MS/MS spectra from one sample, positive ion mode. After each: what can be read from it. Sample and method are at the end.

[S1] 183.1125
S (40-100%) at m/z 123.0914 [C7H11N2+ (loss of C2H4O2)] 165.1021 [C9H13N2O+ (loss of H2O)] 183.1127 [C9H15N2O2+ (precursor)].
M (10-40%) at m/z 135.0915 [C8H11N2+ (loss of CH4O2)] 138.0911 [C8H12NO+ (loss of CH3NO)] 139.0862 [C7H11N2O+ (loss of C2H4O)].
W (0-10%) at m/z 51.9542 98.9851 136.0758 [C8H10NO+ (loss of CH5NO)] 154.0891.
Interpretation: Composition C9H15N2O2+; not identified further. Retention 47 s.

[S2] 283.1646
S (40-100%) at m/z 283.1649 [C14H23N2O4+ (precursor)].
M (10-40%) at m/z 83.0603 [C4H7N2+] 105.0695 [C8H9+] 183.1121 [C9H15N2O2+] 266.1383 [C14H20NO4+ (loss of NH3)].
W (0-10%) at m/z 74.9056 134.0963 [C9H12N+].
Interpretation: Best ion formula, uncertain: C14H23N2O4+. Retention 53 s.

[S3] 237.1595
S (40-100%) at m/z 105.0697 [C8H9+] 237.1595 [C13H21N2O2+ (precursor)].
M (10-40%) at m/z 106.0730 134.0962 [C9H12N+].
W (0-10%) at m/z 83.9631 100.0144 101.0595 120.0807 137.1070 [C8H13N2+] 143.0495 146.0961 176.1055 190.1223 [C12H16NO+ (loss of CH5NO)] 218.1183.
Interpretation: Composition C13H21N2O2+; not identified further. Retention 58 s.

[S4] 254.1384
S (40-100%) at m/z 105.0698 [C8H9+] 236.1277 [C13H18NO3+ (loss of H2O)].
M (10-40%) at m/z 254.1386 [C13H20NO4+ (precursor)].
W (0-10%) at m/z 134.0963 [C9H12N+] 140.0339 [C6H6NO3+] 154.0492 [C7H8NO3+] 218.1182 [C13H16NO2+ (loss of 2 H2O)] 237.1313.
Interpretation: Ion C13H20NO4+, likely [M+H]+ of C13H19NO4; structure open. Retention 59 s.

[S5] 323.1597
S (40-100%) at m/z 144.0806 [C10H10N+].
M (10-40%) at m/z 174.0759 [C7H12NO4+] 185.1076 [C12H13N2+] 276.1224 [C15H18NO4+ (loss of CH5NO)] 288.1220 [C16H18NO4+ (loss of H2O + NH3)] 305.1483 [C16H21N2O4+ (loss of H2O)].
W (0-10%) at m/z 54.0518 98.0595 156.0811 [C11H10N+] 226.7985 323.1579 [C16H23N2O5+ (precursor)].
Interpretation: Ion C16H23N2O5+, likely [M+H]+ of C16H22N2O5; structure open. Retention 71 s.
Structure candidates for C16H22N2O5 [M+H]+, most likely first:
OCC1OC(O)C(NCCc2c[nH]c3ccccc23)C(O)C1O (in silico) (0.07)
NCCc1cn(C2OC(CO)C(O)C(O)C2O)c2ccccc12 (0.06)
OCC1OC(NCCc2c[nH]c3ccccc23)C(O)C(O)C1O (in silico) (0.03)
none of these (0.84)

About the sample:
Species: Mus musculus
MS platform: Q Exactive
Strain: C57BL/6N
Time: surgery
Material: stool
Treatment: MV
Extract: methanol-water (1:1)
Latitude and longitude as deposited: 42.06 N, 87.67 W
Sleep: ad libitum
Method: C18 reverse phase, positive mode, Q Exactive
Study: ONR Primary - Stool
Keywords: sleep, GNPS, ONR, Stool, Metabolomics
MassIVE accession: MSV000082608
